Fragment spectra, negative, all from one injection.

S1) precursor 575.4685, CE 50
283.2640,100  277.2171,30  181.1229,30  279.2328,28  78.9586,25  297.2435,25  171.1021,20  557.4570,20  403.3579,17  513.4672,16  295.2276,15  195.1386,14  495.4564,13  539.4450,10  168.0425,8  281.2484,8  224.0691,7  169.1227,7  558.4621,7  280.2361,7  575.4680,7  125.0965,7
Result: Likely formula C36H64O5 ([M-H]-, ion C36H63O5-).
Peak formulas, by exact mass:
  125.0965: C8H13O-
  169.1227: C10H17O2-
  171.1021: C9H15O3-
  181.1229: C11H17O2-
  195.1386: C12H19O2-
  277.2171: C18H29O2-
  279.2328: C18H31O2-
  281.2484: C18H33O2-
  283.2640: C18H35O2-
  295.2276: C18H31O3-
  297.2435: C18H33O3-
  403.3579: C27H47O2- (C9H16O3 lost)
  495.4564: C35H59O- (CH4O4 lost)
  513.4672: C35H61O2- (CH2O3 lost)
  539.4450: C36H59O3- (2 H2O lost)
  557.4570: C36H61O4- (H2O lost)
  575.4680: precursor

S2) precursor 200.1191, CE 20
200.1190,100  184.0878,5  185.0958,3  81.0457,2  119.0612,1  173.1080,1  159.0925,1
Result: Likely formula C12H15N3 ([M-H]-, ion C12H14N3-).
Peak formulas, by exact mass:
  81.0457: C4H5N2- (C8H9N lost)
  119.0612: C7H7N2- (C5H7N lost)
  159.0925: C10H11N2- (C2H3N lost)
  173.1080: C11H13N2- (HCN lost)
  184.0878: C11H10N3- (CH4 lost)
  185.0958: C11H11N3-•
  200.1190: precursor

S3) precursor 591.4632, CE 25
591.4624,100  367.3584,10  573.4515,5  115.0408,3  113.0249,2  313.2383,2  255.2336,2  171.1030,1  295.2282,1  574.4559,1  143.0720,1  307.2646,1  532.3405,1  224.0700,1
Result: Likely formula C36H64O6 ([M-H]-, ion C36H63O6-).
Peak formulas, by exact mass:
  113.0249: C5H5O3-
  115.0408: C5H7O3-
  143.0720: C7H11O3-
  171.1030: C9H15O3-
  255.2336: C16H31O2-
  295.2282: C18H31O3-
  307.2646: C20H35O2-
  313.2383: C18H33O4-
  367.3584: C24H47O2-
  573.4515: C36H61O5- (H2O lost)
  591.4624: precursor

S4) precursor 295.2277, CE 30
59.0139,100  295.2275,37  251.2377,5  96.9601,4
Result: Likely formula C18H32O3 ([M-H]-, ion C18H31O3-). Likely class: Fatty Acyls.
Peak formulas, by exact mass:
  59.0139: C2H3O2-
  251.2377: C17H31O- (CO2 lost)
  295.2275: precursor

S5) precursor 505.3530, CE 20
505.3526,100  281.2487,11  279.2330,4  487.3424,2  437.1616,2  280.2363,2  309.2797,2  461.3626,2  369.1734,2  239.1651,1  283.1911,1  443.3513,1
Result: Likely formula C30H50O6 ([M-H]-, ion C30H49O6-).
Peak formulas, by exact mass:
  239.1651: C14H23O3-
  279.2330: C18H31O2-
  281.2487: C18H33O2-
  283.1911: C16H27O4-
  309.2797: C20H37O2- (C10H12O4 lost)
  443.3513: C29H47O3- (CH2O3 lost)
  461.3626: C29H49O4- (CO2 lost)
  487.3424: C30H47O5- (H2O lost)
  505.3526: precursor
Chance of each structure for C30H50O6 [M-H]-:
  CC(C)(CCCCC1CCCC(CCC2CCCC(CCCCC(C)(C)C(=O)O)C2=O)C1=O)C(=O)O, p=0.14
  CC1(C)CCCC(C)(C2CCC3(C)C2C(O)CC2C(C)(CC(=O)O)C(C(C)(C)C(=O)O)CCC23C)O1, p=0.05
  O=C(O)CCCCCCCCCCCc1c(O)ccc(O)c1CCCCCCCCCCCC(=O)O, p=0.04
  not listed, p=0.77

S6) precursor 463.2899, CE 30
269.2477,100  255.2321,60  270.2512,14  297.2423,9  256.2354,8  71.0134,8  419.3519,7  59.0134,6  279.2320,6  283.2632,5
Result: Likely formula C22H42O7 ([M+HCOO]-, ion C23H43O9-).
Peak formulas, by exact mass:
  59.0134: C2H3O2-
  71.0134: C3H3O2-
  255.2321: C16H31O2-
  269.2477: C17H33O2- (C6H10O7 lost)
  279.2320: C18H31O2- (C5H12O7 lost)
  283.2632: C18H35O2- (C5H8O7 lost)
  297.2423: C18H33O3- (C5H10O6 lost)
Chance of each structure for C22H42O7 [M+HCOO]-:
  CCCCCCCCCCCCCCCC(=O)OCC1OC(O)C(O)C(O)C1O, p=0.15
  3,4,5-trihydroxy-6-(hydroxymethyl)oxan-2-yl hexadecanoate, CCCCCCCCCCCCCCCC(=O)OC1OC(CO)C(O)C(O)C1O, p=0.14
  not listed, p=0.71

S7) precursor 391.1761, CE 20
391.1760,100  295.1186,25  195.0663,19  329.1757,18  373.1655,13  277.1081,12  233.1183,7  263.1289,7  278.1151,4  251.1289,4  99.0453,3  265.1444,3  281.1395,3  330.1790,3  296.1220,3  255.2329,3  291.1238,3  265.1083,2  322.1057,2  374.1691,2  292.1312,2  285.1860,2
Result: Likely formula C21H28O7 ([M-H]-, ion C21H27O7-). Likely class: Prenol lipids.
Peak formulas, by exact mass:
  99.0453: C5H7O2-
  195.0663: C10H11O4- (C11H16O3 lost)
  233.1183: C14H17O3- (C7H10O4 lost)
  251.1289: C14H19O4- (C7H8O3 lost)
  263.1289: C15H19O4- (C6H8O3 lost)
  265.1083: C14H17O5- (C7H10O2 lost)
  265.1444: C15H21O4- (C6H6O3 lost)
  277.1081: C15H17O5- (C6H10O2 lost)
  278.1151: C15H18O5-•
  281.1395: C15H21O5- (C6H6O2 lost)
  285.1860: C19H25O2- (C2H2O5 lost)
  291.1238: C16H19O5- (C5H8O2 lost)
  295.1186: C15H19O6- (C6H8O lost)
  329.1757: C20H25O4- (CH2O3 lost)
  373.1655: C21H25O6- (H2O lost)
  391.1760: precursor

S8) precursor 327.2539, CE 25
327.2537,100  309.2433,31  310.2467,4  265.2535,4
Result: Likely formula C19H36O4 ([M-H]-, ion C19H35O4-).
Peak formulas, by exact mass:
  265.2535: C18H33O- (CH2O3 lost)
  309.2433: C19H33O3- (H2O lost)
  327.2537: precursor
Chance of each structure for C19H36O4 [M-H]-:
  Nonadecandioic acid, O=C(O)CCCCCCCCCCCCCCCCCC(=O)O, p=0.27
  not listed, p=0.73

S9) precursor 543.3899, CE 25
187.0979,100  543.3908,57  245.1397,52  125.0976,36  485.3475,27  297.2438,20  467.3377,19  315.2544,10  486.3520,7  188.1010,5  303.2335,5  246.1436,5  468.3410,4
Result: Composition C30H55O8-; not identified further.
Peak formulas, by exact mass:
  125.0976: C8H13O-
  187.0979: C9H15O4-
  245.1397: C12H21O5-
  297.2438: C18H33O3-
  315.2544: C18H35O4-
  467.3377: C27H47O6- (C3H8O2 lost)
  485.3475: C27H49O7- (C3H6O lost)
  543.3908: precursor

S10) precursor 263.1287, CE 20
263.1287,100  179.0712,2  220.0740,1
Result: Composition C15H19O4-; not identified further. May be an in-source fragment.
Peak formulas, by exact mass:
  179.0712: C10H11O3- (C5H8O lost)
  220.0740: C12H12O4-•
  263.1287: precursor

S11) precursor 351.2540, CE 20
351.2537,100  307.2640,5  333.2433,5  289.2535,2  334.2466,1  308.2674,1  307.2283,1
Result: Likely formula C21H36O4 ([M-H]-, ion C21H35O4-). Likely class: Fatty Acyls.
Peak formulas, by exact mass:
  289.2535: C20H33O- (CH2O3 lost)
  307.2283: C19H31O3- (C2H4O lost)
  307.2640: C20H35O2- (CO2 lost)
  333.2433: C21H33O3- (H2O lost)
  351.2537: precursor
Chance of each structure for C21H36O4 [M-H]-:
  5-(7-carboxyheptyl)-2-hexylcyclohex-3-ene-1-carboxylic acid, CCCCCCC1C=CC(CCCCCCCC(=O)O)CC1C(=O)O, p=0.25
  2-[2-(2-cyclohex-2-en-1-ylpropyl)octyl]butanedioic acid, CCCCCCC(CC(CC(=O)O)C(=O)O)CC(C)C1C=CCCC1, p=0.03
  not listed, p=0.72

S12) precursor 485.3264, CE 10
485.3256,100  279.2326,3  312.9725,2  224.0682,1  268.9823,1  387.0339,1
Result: Composition C30H45O5-; not identified further.
Peak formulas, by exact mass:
  224.0682: C11H12O5-•
  279.2326: C18H31O2-
  485.3256: precursor

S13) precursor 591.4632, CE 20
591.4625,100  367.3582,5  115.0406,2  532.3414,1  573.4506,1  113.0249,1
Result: Composition C36H63O6-; not identified further.
Peak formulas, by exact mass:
  113.0249: C5H5O3-
  115.0406: C5H7O3-
  367.3582: C24H47O2-
  573.4506: C36H61O5- (H2O lost)
  591.4625: precursor

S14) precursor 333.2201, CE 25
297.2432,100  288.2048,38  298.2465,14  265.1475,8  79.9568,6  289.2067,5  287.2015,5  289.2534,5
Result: Composition C18H34ClO3-; not identified further. Likely class: Fatty Acyls.
Peak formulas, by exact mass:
  297.2432: C18H33O3- (HCl lost)
Chance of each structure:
  FA 18:1+1O, CCCCCCCCC1OC1CCCCCCCC(=O)O as [M+Cl]-, p=0.07
  9-Chloro-10-hydroxyoctadecanoic acid, CCCCCCCCC(O)C(Cl)CCCCCCCC(=O)O as [M-H]-, p=0.03
  CCCCCCC(O)C(Cl)CCCCCCCCCC(=O)O as [M-H]-, p=0.03
  not listed, p=0.87

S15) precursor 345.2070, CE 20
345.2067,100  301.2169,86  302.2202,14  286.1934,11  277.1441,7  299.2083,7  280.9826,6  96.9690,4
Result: Likely formula C21H30O4 ([M-H]-, ion C21H29O4-).
Peak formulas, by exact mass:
  277.1441: C16H21O4- (C5H8 lost)
  286.1934: C19H26O2-•
  301.2169: C20H29O2- (CO2 lost)
  345.2067: precursor
Chance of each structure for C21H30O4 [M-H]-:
  COc1c(O)c(C(C)C)cc2c1C1(C(=O)O)CCCC(C)(C)C1CC2, p=0.13
  COc1c(C(C)C)cc2c(c1O)C1(C(=O)O)CCCC(C)(C)C1CC2, p=0.07
  COC(=O)C12CCCC(C)(C)C1CCc1cc(C(C)C)c(O)c(O)c12, p=0.07
  12-Hydroxy-11-methoxy-8,11,13-abietatrien-20-oic acid, CCCc1cc2c(c(OC)c1O)C1(C(=O)O)CCCC(C)(C)C1CC2, p=0.04
  not listed, p=0.69

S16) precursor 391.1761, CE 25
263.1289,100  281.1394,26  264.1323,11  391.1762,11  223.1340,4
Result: Likely formula C21H28O7 ([M-H]-, ion C21H27O7-).
Peak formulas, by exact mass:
  223.1340: C13H19O3- (C8H8O4 lost)
  263.1289: C15H19O4- (C6H8O3 lost)
  281.1394: C15H21O5- (C6H6O2 lost)
  391.1762: precursor

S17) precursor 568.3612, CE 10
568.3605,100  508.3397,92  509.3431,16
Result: Composition C27H55NO9P-; not identified further.
Peak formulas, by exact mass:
  508.3397: C25H51NO7P- (C2H4O2 lost)
  568.3605: precursor

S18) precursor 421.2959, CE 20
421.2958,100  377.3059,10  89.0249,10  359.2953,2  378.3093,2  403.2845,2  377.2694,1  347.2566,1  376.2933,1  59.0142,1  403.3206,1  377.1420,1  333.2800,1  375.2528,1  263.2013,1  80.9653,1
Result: Composition C25H41O5-; not identified further.
Peak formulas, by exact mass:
  59.0142: C2H3O2-
  89.0249: C3H5O3-
  263.2013: C17H27O2- (C8H14O3 lost)
  333.2800: C22H37O2- (C3H4O3 lost)
  359.2953: C24H39O2- (CH2O3 lost)
  375.2528: C23H35O4- (C2H6O lost)
  377.2694: C23H37O4- (C2H4O lost)
  377.3059: C24H41O3- (CO2 lost)
  403.2845: C25H39O4- (H2O lost)
  421.2958: precursor

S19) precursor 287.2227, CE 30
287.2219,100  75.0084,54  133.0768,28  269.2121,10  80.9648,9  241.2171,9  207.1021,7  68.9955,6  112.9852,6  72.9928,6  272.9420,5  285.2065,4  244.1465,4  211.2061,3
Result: Composition C16H31O4-; not identified further.
Peak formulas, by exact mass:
  72.9928: C2HO3-
  75.0084: C2H3O3-
  211.2061: C14H27O- (C2H4O3 lost)
  241.2171: C15H29O2- (CH2O2 lost)
  269.2121: C16H29O3- (H2O lost)
  287.2219: precursor

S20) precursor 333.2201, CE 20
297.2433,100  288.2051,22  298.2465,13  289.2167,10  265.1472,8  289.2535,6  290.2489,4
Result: Composition C18H34ClO3-; not identified further. Likely class: Fatty Acyls.
Peak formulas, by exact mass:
  297.2433: C18H33O3- (HCl lost)
Chance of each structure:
  FA 18:1+1O, CCCCCCCCC1OC1CCCCCCCC(=O)O as [M+Cl]-, p=0.07
  9-Chloro-10-hydroxyoctadecanoic acid, CCCCCCCCC(O)C(Cl)CCCCCCCC(=O)O as [M-H]-, p=0.03
  CCCCCCC(O)C(Cl)CCCCCCCCCC(=O)O as [M-H]-, p=0.03
  not listed, p=0.87

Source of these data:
Study organism: Homo sapiens
Title: Recurrent unidentified spectra of human plasma (consensus spectra)
